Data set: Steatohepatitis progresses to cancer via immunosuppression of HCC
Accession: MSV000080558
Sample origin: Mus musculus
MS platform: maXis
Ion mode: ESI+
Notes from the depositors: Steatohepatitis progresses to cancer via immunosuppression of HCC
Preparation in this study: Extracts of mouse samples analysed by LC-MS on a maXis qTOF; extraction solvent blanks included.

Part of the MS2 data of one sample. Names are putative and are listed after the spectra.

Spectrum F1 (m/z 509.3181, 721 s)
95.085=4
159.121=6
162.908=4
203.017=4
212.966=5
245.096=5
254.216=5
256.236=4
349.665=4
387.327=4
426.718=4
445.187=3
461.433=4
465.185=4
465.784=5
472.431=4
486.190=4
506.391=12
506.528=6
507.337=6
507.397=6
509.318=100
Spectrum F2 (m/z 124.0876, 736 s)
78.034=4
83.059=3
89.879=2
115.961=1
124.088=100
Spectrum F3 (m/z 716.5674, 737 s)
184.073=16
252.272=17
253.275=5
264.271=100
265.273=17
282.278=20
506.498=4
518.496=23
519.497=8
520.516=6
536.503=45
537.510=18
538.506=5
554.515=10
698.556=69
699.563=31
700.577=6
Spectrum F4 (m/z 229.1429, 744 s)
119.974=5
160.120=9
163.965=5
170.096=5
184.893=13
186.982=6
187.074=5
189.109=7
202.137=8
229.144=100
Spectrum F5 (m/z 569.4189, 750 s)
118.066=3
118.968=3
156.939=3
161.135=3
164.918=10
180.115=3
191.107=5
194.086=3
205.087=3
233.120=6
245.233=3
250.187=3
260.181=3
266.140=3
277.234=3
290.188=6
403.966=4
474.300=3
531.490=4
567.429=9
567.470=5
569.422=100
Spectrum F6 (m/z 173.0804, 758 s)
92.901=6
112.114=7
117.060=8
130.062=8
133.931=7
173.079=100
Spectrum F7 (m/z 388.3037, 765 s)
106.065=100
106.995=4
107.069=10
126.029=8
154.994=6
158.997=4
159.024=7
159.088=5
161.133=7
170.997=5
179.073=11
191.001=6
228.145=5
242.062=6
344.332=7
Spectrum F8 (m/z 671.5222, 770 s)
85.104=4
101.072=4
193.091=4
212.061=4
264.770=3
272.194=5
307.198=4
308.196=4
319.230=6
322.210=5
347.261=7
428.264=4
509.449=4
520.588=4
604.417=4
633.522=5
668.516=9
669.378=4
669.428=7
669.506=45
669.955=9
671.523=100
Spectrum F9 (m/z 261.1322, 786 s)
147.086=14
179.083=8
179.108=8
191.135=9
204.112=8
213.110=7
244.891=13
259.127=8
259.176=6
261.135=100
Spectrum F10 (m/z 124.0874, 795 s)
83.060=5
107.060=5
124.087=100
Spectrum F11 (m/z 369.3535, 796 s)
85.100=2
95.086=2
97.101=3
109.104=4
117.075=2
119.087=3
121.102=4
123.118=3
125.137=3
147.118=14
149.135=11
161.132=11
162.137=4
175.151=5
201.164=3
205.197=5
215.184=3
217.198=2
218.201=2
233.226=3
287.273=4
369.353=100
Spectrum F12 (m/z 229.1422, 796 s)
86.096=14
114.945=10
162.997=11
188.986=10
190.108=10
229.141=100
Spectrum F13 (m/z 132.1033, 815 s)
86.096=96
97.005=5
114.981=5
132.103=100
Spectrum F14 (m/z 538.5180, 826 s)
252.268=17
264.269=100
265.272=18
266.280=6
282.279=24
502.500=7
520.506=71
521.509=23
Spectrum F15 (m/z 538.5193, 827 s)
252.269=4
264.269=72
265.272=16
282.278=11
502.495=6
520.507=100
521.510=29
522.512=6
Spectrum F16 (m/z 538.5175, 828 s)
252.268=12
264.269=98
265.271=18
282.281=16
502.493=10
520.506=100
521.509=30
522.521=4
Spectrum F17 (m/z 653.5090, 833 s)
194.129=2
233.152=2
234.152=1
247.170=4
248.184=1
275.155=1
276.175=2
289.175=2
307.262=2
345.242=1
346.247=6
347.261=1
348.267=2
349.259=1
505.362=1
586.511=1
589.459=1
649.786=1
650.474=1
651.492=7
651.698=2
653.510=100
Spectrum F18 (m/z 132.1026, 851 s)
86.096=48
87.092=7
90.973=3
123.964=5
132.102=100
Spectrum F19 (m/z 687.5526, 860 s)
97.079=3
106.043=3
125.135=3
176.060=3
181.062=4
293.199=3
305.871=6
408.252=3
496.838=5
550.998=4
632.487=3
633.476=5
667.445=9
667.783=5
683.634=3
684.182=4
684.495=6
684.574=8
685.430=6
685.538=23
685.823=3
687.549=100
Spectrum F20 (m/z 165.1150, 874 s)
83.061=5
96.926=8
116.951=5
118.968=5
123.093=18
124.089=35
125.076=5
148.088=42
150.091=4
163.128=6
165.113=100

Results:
F1 (509.3181): Not annotated.
F2 (124.0876): Composition C6H10N3+; not identified further.
Peaks: 78.034: C5H4N+ (CH6N2 lost) | 83.059: C4H7N2+ (C2H3N lost) | 124.088: C6H10N3+ precursor
F3 (716.5674): C40H78NO9+; most likely C40H77NO9 as [M+H]+. No structure assigned.
Peaks: 252.272: C17H34N+ | 264.271: C18H34N+ | 282.278: C18H36NO+ | 506.498: C33H64NO2+ | 518.496: C34H64NO2+ | 520.516: C34H66NO2+ | 536.503: C34H66NO3+ | 537.510: C38H65O+ | 554.515: C34H68NO4+ | 698.556: C40H76NO8+ (H2O lost)
F4 (229.1429): Unknown.
F5 (569.4189): Unknown.
F6 (173.0804): Not annotated.
F7 (388.3037): No annotation.
F8 (671.5222): Unassigned.
F9 (261.1322): Not annotated.
F10 (124.0874): Composition C6H10N3+; not identified further.
Peaks: 83.060: C4H7N2+ (C2H3N lost) | 107.060: C6H7N2+ (NH3 lost) | 124.087: C6H10N3+ precursor
F11 (369.3535): Composition C27H45+; not identified further.
Peaks: 85.100: C6H13+ | 95.086: C7H11+ | 97.101: C7H13+ | 119.087: C9H11+ | 121.102: C9H13+ | 123.118: C9H15+ | 147.118: C11H15+ | 161.132: C12H17+ | 201.164: C15H21+ | 205.197: C15H25+ | 217.198: C16H25+ | 233.226: C17H29+ | 287.273: C21H35+ (C6H10 lost) | 369.353: C27H45+ precursor
Chance of each structure: Cholesterol, CC(C)CCCC(C)C1CCC2C3CC=C4CC(O)CCC4(C)C3CCC12C as [M+H-H2O]+, p=0.07 | 9,10-seco-5,7,10(19)-cholestatriene, C=C1CCCCC1=CC=C1CCCC2(C)C1CCC2C(C)CCCC(C)C as [M+H]+, p=0.03 | CC(C)=CCCC(C)C1CCC2C3CC=C4CCCCC4(C)C3CCC12C as [M+H]+, p=0.03 | not listed, p=0.87
F12 (229.1422): Not annotated.
F13 (132.1033): C6H14NO2+; most likely C6H13NO2 as [M+H]+. No structure assigned.
Peaks: 86.096: C5H12N+ (CH2O2 lost) | 132.103: C6H14NO2+ precursor
Chance of each structure for C6H13NO2 [M+H]+: Leucine, CC(C)CC(N)C(=O)O, p=0.34 | Isoleucine, CCC(C)C(N)C(=O)O, p=0.03 | not listed, p=0.63
F14 (538.5180): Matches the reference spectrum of Cer 18:1;O2/16:0: C34H67NO3, ion [M+H]+.
Peaks: 252.268: C17H34N+ | 264.269: C18H34N+ | 282.279: C18H36NO+ | 502.500: C34H64NO+ (2 H2O lost) | 520.506: C34H66NO2+ (H2O lost)
F15 (538.5193): Head-group and chain ions give ceramide: Cer 18:1;O2/16:0, C34H67NO3, [M+H]+.
Peaks: 252.269: C17H34N+ | 264.269: C18H34N+ | 282.278: C18H36NO+ | 502.495: C34H64NO+ (2 H2O lost) | 520.507: C34H66NO2+ (H2O lost)
F16 (538.5175): C34H67NO3, seen as [M+H]+: Cer 18:1;O2/16:0.
Peaks: 252.268: C17H34N+ | 264.269: C18H34N+ | 282.281: C18H36NO+ | 520.506: C34H66NO2+ (H2O lost)
F17 (653.5090): No annotation.
F18 (132.1026): C6H14NO2+; most likely C6H13NO2 as [M+H]+. No structure assigned. Class: Carboxylic acids and derivatives.
Peaks: 86.096: C5H12N+ (CH2O2 lost) | 132.102: C6H14NO2+ precursor
Chance of each structure for C6H13NO2 [M+H]+: Isoleucine, CCC(C)C(N)C(=O)O, p=0.27 | Leucine, CC(C)CC(N)C(=O)O, p=0.05 | not listed, p=0.68
F19 (687.5526): No annotation.
F20 (165.1150): Composition C8H13N4+; not identified further.
Peaks: 83.061: C4H7N2+ (C4H6N2 lost) | 123.093: C7H11N2+ (CH2N2 lost) | 124.089: C6H10N3+ (C2H3N lost) | 148.088: C8H10N3+ (NH3 lost) | 165.113: C8H13N4+ precursor
